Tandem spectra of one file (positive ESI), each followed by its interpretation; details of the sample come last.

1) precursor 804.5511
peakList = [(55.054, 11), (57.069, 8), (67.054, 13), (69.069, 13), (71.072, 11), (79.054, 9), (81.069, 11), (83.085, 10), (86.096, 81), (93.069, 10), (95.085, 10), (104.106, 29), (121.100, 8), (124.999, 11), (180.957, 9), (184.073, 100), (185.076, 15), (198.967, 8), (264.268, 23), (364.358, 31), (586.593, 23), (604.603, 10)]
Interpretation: Main product ions: 184.073 C5H15NO4P+, 86.096 C5H12N+. Level 3: PC 38:7 | C46H78NO8P | [M+H]+. Elutes at 16.6 min.

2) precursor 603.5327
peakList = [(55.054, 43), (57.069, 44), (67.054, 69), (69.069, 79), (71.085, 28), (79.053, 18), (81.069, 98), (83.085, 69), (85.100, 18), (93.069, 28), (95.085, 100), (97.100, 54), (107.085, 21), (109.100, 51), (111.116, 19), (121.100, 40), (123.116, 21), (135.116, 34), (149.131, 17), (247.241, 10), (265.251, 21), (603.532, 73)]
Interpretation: Main product ions: 95.085 C7H11+, 81.069 C6H9+, 69.069 C5H9+, 67.054 C5H7+. The ion is C39H71O4+. Likely class: Glycerolipids. Elutes at 16.6 min.

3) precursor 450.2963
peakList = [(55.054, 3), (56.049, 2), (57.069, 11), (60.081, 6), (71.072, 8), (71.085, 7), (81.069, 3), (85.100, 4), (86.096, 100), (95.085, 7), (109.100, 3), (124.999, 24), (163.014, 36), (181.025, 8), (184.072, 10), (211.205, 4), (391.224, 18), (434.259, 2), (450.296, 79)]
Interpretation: Peaks explained: 184.072 C5H15NO4P+, 181.025 C5H10O5P+, 163.014 C5H8O4P+, 124.999 C2H6O4P+, 86.096 C5H12N+, 57.069 C4H9+. The ion is C22H45NO6P+. Likely class: Glycerophospholipids. Elutes at 16.6 min.

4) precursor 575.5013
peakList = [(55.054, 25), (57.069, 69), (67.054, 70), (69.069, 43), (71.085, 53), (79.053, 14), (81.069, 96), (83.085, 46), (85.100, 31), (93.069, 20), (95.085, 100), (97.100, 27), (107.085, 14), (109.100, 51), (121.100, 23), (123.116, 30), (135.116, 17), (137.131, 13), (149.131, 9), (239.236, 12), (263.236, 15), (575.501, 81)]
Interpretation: Fragment formulas: 95.085 C7H11+, 81.069 C6H9+, 67.054 C5H7+. The ion is C37H67O4+. Elutes at 16.6 min.

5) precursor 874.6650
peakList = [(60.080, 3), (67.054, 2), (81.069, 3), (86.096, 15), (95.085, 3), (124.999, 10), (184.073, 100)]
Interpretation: Fragment formulas: 184.073 C5H15NO4P+, 124.999 C2H6O4P+, 86.096 C5H12N+. ether phosphatidylcholine; PC O-44:7; C52H92NO7P; [M+H]+. Elutes at 16.7 min.

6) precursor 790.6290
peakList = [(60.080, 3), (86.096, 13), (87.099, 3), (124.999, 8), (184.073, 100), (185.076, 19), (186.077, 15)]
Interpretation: Main product ions: 184.073 C5H15NO4P+, 86.096 C5H12N+. [M+H]+ of PC 36:0, C44H88NO8P (rule-based lipid annotation). Elutes at 16.7 min.

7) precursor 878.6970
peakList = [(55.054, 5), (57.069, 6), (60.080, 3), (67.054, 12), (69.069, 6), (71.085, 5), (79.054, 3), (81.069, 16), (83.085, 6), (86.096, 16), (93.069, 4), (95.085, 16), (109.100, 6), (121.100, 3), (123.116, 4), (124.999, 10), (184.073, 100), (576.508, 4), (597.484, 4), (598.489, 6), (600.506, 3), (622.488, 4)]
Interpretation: Peaks explained: 184.073 C5H15NO4P+, 95.085 C7H11+, 86.096 C5H12N+, 81.069 C6H9+. ether phosphatidylcholine; PC O-44:5; C52H96NO7P; [M+H]+. Elutes at 16.7 min.

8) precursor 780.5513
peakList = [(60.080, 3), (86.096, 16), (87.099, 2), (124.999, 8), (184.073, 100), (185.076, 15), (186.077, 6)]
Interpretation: Fragments: 184.073 C5H15NO4P+, 86.096 C5H12N+. Lipid: PC 36:5 (C44H78NO8P, [M+H]+). Sum composition; the individual chains are not resolved. Elutes at 16.7 min.

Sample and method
Organism: Homo sapiens
MS platform: Orbitrap Fusion Lumos
This injection: method: C18 HSS T3, positive mode; group: suite 3 material C; material: plasma (NIST RM 8231 suite); extract: cold ethanol protein precipitation
Data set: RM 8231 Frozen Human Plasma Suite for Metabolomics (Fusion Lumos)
